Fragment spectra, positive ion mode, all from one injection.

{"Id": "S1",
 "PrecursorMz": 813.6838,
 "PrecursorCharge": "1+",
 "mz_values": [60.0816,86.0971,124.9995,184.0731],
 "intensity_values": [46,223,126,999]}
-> Lipid: SM 42:2;O2 (C47H93N2O6P, [M+H]+). Only the total of carbons and double bonds is known.
Fragment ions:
m/z 60.0816 C3H10N+
m/z 86.0971 C5H12N+
m/z 124.9995 C2H6O4P+
m/z 184.0731 C5H15NO4P+

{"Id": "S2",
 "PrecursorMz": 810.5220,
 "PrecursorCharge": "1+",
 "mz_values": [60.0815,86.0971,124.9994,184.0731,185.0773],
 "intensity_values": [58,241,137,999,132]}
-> Composition C44H77NO10P+; not identified further. Class: Glycerophospholipids.
Chance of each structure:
CCCCCCCCCCCCCCCC(=O)OCC(COP(=O)([O-])OCC[N+](C)(C)C)OC(=O)CCCC=CCC1C=CC(=O)C1=CC1OC1CCCCC as [M+H]+ (10%)
CCCCCC(=O)C=CC=CCCCCCCCC(=O)OCC(COP(=O)(O)OCC[N+](C)(C)C)OC(=O)CCCCCCCCc1oc(CCC)c(C)c1C as [M+H]+ (9%)
CCC=CCC(O)C=CC=CCCCCCCCC(=O)OC(COC(=O)CCCCCCCCc1oc(CCC)c(C)c1C)COP(=O)(O)OCC[N+](C)(C)C as [M+H]+ (7%)
CCC=CCC=CC=CC(O)CCCCCCCC(=O)OC(COC(=O)CCCCCCCCc1oc(CCC)c(C)c1C)COP(=O)(O)OCC[N+](C)(C)C as [M+H]+ (7%)
CCCCCC=CC=CC(=O)CCCCCCCC(=O)OCC(COP(=O)(O)OCC[N+](C)(C)C)OC(=O)CCCCCCCCc1oc(CCC)c(C)c1C as [M+H]+ (7%)
something else (60%)
Fragment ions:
m/z 60.0815 C3H10N+
m/z 86.0971 C5H12N+
m/z 124.9994 C2H6O4P+
m/z 184.0731 C5H15NO4P+

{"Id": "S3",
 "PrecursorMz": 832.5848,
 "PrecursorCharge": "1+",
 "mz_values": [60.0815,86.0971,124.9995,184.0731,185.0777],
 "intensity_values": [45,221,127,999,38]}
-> [M+H]+ of PC 40:7, C48H82NO8P (rule-based lipid annotation).
Fragment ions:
m/z 60.0815 C3H10N+
m/z 86.0971 C5H12N+
m/z 124.9995 C2H6O4P+
m/z 184.0731 C5H15NO4P+

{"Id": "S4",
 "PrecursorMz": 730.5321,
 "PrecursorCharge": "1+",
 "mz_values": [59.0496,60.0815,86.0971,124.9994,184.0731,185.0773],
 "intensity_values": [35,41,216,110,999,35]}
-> Composition C40H77NO8P+; not identified further. Class: Glycerophospholipids.
Fragment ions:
m/z 60.0815 C3H10N+
m/z 86.0971 C5H12N+
m/z 124.9994 C2H6O4P+
m/z 184.0731 C5H15NO4P+

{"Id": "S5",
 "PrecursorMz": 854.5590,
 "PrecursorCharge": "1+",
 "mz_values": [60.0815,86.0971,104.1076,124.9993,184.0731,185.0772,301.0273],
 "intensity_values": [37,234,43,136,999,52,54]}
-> Unassigned.

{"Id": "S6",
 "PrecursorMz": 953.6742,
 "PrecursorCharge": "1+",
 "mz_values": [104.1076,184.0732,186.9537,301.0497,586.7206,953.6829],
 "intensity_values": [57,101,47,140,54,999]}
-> Unassigned.

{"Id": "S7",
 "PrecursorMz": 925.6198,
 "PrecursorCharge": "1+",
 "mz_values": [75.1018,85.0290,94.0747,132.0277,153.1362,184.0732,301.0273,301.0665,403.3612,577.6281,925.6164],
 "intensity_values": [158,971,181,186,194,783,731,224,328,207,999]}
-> Unknown.

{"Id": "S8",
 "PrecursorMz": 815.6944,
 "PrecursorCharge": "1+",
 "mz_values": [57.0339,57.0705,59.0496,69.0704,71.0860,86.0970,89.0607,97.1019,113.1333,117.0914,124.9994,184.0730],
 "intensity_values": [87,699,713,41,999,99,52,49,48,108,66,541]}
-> [M+H]+ of SM 42:1;O2, C47H95N2O6P (rule-based lipid annotation). Sum composition; the individual chains are not resolved.
Fragment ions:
m/z 57.0339 C3H5O+
m/z 57.0705 C4H9+
m/z 59.0496 C3H7O+
m/z 69.0704 C5H9+
m/z 71.0860 C5H11+
m/z 86.0970 C5H12N+
m/z 97.1019 C7H13+
m/z 113.1333 C8H17+
m/z 117.0914 C6H13O2+
m/z 124.9994 C2H6O4P+
m/z 184.0730 C5H15NO4P+

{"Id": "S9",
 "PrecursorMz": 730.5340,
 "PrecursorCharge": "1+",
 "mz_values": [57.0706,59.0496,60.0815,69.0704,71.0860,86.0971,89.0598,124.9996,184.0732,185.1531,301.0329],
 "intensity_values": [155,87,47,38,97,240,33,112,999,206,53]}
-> Level 3: PC 32:2 | C40H76NO8P | [M+H]+.
Fragment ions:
m/z 57.0706 C4H9+
m/z 59.0496 C3H7O+
m/z 60.0815 C3H10N+
m/z 71.0860 C5H11+
m/z 86.0971 C5H12N+
m/z 124.9996 C2H6O4P+
m/z 184.0732 C5H15NO4P+
m/z 185.1531 C11H21O2+

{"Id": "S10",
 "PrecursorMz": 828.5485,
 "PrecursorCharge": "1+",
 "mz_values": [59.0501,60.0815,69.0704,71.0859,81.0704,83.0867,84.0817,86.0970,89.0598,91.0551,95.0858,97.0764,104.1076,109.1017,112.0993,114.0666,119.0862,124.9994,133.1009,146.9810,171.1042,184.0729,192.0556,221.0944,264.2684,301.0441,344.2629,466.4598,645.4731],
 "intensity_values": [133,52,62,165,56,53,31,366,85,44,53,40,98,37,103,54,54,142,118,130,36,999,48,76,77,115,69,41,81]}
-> Composition C46H80NNaO8P+; not identified further. Class: Glycerophospholipids. This ion alone may not settle the call.
Fragment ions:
m/z 59.0501 C3H7O+
m/z 60.0815 C3H10N+
m/z 69.0704 C5H9+
m/z 71.0859 C5H11+
m/z 81.0704 C6H9+
m/z 86.0970 C5H12N+
m/z 91.0551 C7H7+
m/z 95.0858 C7H11+
m/z 104.1076 C5H14NO+
m/z 119.0862 C9H11+
m/z 133.1009 C10H13+
m/z 146.9810 C2H5NaO4P+
m/z 264.2684 C18H34N+
m/z 301.0441 C10H15NaO7P+

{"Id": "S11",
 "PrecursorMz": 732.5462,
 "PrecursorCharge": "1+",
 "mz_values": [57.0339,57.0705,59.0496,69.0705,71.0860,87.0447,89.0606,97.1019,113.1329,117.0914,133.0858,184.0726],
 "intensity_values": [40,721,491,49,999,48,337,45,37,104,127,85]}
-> Ion C36H78NO13+, likely [M+NH4]+ of C36H74O13; structure open. Class: Organooxygen compounds.
Chance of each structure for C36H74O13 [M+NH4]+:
CCCCCCCCOCC(C)OCC(C)OCC(C)OCC(C)OCCOCCOCCOCCOCCOCCOCCOCCO (in silico) (17%)
something else (83%)
Fragment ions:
m/z 57.0705 C4H9+
m/z 59.0496 C3H7O+
m/z 69.0705 C5H9+
m/z 71.0860 C5H11+
m/z 87.0447 C4H7O2+
m/z 89.0606 C4H9O2+
m/z 97.1019 C7H13+
m/z 117.0914 C6H13O2+
m/z 133.0858 C6H13O3+

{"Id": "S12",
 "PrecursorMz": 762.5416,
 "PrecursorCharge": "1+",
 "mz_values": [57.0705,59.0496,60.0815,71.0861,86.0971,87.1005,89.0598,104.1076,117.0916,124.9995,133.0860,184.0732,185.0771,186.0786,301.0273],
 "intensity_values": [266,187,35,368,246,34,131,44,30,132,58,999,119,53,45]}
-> [M+H]+ of PC O-36:7, C44H76NO7P (rule-based lipid annotation).
Fragment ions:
m/z 57.0705 C4H9+
m/z 59.0496 C3H7O+
m/z 71.0861 C5H11+
m/z 86.0971 C5H12N+
m/z 104.1076 C5H14NO+
m/z 124.9995 C2H6O4P+
m/z 184.0732 C5H15NO4P+

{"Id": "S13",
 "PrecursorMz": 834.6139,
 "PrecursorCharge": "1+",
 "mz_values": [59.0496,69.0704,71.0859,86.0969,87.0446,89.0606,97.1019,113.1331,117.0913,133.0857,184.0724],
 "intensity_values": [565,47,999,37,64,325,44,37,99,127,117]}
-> Composition C47H90KNO6P+; not identified further. This ion alone may not settle the call.
Fragment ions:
m/z 59.0496 C3H7O+
m/z 69.0704 C5H9+
m/z 71.0859 C5H11+
m/z 87.0446 C4H7O2+
m/z 97.1019 C7H13+
m/z 117.0913 C6H13O2+

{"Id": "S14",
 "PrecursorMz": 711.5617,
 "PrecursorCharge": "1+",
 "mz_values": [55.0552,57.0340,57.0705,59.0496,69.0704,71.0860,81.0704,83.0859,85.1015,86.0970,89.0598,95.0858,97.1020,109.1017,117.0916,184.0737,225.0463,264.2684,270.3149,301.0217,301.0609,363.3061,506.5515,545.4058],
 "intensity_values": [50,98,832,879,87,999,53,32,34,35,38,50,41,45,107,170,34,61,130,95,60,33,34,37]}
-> Composition C38H79O11+; not identified further. This ion alone may not settle the call.
Fragment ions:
m/z 55.0552 C4H7+
m/z 57.0340 C3H5O+
m/z 57.0705 C4H9+
m/z 59.0496 C3H7O+
m/z 69.0704 C5H9+
m/z 71.0860 C5H11+
m/z 81.0704 C6H9+
m/z 95.0858 C7H11+
m/z 97.1020 C7H13+
m/z 109.1017 C8H13+
m/z 117.0916 C6H13O2+
m/z 184.0737 C9H12O4+•

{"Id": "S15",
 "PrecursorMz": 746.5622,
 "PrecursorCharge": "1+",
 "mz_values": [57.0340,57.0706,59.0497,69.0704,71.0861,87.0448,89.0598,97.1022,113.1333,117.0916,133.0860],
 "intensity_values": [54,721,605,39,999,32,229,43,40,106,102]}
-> Ion C37H80NO13+, likely [M+NH4]+ of C37H76O13; structure open. Class: Organooxygen compounds.
Chance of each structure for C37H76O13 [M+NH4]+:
CCCCCCCCOCC(C)OCC(C)OCC(C)OCC(C)OCC(C)OCCOCCOCCOCCOCCOCCOCCO (in silico) (16%)
CCCCCCCCCCCCCOCCOCCOCCOCCOCCOCCOCCOCCOCCOCCOCCOCCO (3%)
something else (81%)
Fragment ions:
m/z 57.0340 C3H5O+
m/z 57.0706 C4H9+
m/z 59.0497 C3H7O+
m/z 71.0861 C5H11+
m/z 89.0598 C4H9O2+
m/z 97.1022 C7H13+
m/z 117.0916 C6H13O2+
m/z 133.0860 C6H13O3+

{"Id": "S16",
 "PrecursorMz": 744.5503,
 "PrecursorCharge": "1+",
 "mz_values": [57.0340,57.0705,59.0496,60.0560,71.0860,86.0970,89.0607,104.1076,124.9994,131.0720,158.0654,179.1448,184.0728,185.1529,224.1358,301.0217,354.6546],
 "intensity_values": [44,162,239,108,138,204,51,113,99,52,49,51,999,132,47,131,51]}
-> Composition C41H79NO8P+; not identified further. Class: Glycerophospholipids.
Fragment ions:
m/z 57.0340 C3H5O+
m/z 57.0705 C4H9+
m/z 59.0496 C3H7O+
m/z 71.0860 C5H11+
m/z 86.0970 C5H12N+
m/z 104.1076 C5H14NO+
m/z 124.9994 C2H6O4P+
m/z 184.0728 C5H15NO4P+
m/z 185.1529 C11H21O2+

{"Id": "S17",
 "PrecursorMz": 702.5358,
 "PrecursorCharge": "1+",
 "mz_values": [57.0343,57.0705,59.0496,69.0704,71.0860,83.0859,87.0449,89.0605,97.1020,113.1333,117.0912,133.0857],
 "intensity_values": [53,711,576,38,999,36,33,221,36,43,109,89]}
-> Ion C35H76NO12+, likely [M+NH4]+ of C35H72O12; structure open. Class: Organooxygen compounds.
Chance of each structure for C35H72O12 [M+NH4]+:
CCCCCCCCOCC(C)OCC(C)OCC(C)OCC(C)OCC(C)OCCOCCOCCOCCOCCOCCO (in silico) (13%)
CCCCCCCCCCCCCOCCOCCOCCOCCOCCOCCOCCOCCOCCOCCOCCO (7%)
something else (80%)
Fragment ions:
m/z 57.0343 C3H5O+
m/z 57.0705 C4H9+
m/z 59.0496 C3H7O+
m/z 71.0860 C5H11+
m/z 89.0605 C4H9O2+
m/z 113.1333 C8H17+
m/z 117.0912 C6H13O2+
m/z 133.0857 C6H13O3+

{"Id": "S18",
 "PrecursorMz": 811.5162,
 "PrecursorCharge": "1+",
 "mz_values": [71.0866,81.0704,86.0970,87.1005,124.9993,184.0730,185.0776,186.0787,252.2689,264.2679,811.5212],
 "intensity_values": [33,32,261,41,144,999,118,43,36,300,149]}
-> No annotation.

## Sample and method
Organism listed for the study: Rattus norvegicus
Instrument: Thermo Q Exactive HF-X Orbitrap
Preparation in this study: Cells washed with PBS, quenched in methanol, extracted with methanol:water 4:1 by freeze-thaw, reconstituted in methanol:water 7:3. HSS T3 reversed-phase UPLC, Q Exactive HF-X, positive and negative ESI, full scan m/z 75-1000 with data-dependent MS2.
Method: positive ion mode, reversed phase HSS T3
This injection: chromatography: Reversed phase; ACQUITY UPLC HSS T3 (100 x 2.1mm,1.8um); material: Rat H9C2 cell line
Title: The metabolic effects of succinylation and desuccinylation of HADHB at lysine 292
